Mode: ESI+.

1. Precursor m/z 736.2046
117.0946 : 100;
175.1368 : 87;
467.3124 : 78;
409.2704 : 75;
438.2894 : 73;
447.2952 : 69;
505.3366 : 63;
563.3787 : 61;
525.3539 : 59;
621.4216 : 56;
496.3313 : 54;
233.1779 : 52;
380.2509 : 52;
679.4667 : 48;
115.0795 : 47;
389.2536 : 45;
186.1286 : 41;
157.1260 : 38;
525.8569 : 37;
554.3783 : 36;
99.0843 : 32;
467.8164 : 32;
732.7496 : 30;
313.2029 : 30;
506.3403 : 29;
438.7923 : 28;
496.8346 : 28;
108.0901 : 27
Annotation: C33H41BrFKN7O4+ fits the precursor and fragments; [M+K]+ of C33H41BrFN7O4. Structure not assigned. Elutes at 12.1 min.
Peaks:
505.3366 = C29H40FN7+•
496.3313 = C31H40N6+•
467.3124 = C29H40FN2O2+
186.1286 = C13H16N+

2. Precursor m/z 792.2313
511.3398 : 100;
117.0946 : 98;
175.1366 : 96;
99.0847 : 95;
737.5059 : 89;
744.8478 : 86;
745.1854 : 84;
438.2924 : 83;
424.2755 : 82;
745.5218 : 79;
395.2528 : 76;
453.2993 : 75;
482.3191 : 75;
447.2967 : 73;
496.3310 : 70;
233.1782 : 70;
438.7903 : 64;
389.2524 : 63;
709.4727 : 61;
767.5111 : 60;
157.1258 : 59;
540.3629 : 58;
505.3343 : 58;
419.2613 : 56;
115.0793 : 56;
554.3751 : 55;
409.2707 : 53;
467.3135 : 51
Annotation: Unknown. Elutes at 12.1 min.

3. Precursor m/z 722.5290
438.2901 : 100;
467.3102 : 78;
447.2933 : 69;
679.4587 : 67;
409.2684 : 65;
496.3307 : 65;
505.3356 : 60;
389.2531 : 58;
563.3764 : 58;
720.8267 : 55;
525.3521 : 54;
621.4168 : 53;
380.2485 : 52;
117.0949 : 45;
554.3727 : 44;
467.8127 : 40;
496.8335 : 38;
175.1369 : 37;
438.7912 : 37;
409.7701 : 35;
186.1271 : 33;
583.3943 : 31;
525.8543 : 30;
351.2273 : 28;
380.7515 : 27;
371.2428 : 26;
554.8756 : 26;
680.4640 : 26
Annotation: No annotation. Elutes at 11.6 min.

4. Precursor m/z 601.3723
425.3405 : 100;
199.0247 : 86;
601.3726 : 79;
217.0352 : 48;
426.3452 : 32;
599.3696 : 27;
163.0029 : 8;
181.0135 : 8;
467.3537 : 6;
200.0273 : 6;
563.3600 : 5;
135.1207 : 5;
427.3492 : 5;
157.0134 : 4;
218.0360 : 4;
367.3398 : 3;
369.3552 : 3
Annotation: Ion formula C33H54NaO8+; adduct and structure open. Likely class: Steroids and steroid derivatives. This ion alone may not settle the call. Elutes at 6.9 min.
Peaks:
601.3726 = precursor
425.3405 = C27H46NaO2+ (loss of C6H8O6)
217.0352 = C8H9O7+
199.0247 = C8H7O6+
181.0135 = C8H5O5+
157.0134 = C6H5O5+

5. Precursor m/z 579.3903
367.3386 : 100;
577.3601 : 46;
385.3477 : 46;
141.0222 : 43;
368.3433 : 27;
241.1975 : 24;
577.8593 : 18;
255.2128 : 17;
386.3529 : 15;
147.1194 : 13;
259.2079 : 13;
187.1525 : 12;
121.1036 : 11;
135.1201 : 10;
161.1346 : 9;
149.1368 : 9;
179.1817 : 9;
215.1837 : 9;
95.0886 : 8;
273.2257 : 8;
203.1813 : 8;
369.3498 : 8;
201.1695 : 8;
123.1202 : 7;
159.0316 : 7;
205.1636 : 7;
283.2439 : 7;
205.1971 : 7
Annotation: Ion formula C33H55O8+; adduct and structure open. Likely class: Steroids and steroid derivatives. Elutes at 6.9 min.
Peaks:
385.3477 = C27H45O+ (loss of C6H10O7)
367.3386 = C27H43+
283.2439 = C21H31+
259.2079 = C18H27O+
255.2128 = C19H27+
241.1975 = C18H25+
205.1971 = C15H25+
203.1813 = C15H23+
179.1817 = C13H23+
161.1346 = C12H17+

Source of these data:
Organism: Mus musculus
Acquired on: impact
Sample: method: LC-MS C18 positive ESI, maXis Impact; health: Chagas disease (infected); material: feces; latitude and longitude as deposited: 32.84 N, 117.26 W; extract: 50% methanol; treatment: Trypanosoma cruzi infection (CL+Luc); time: day 14 post-infection; infection phase: post
Accession: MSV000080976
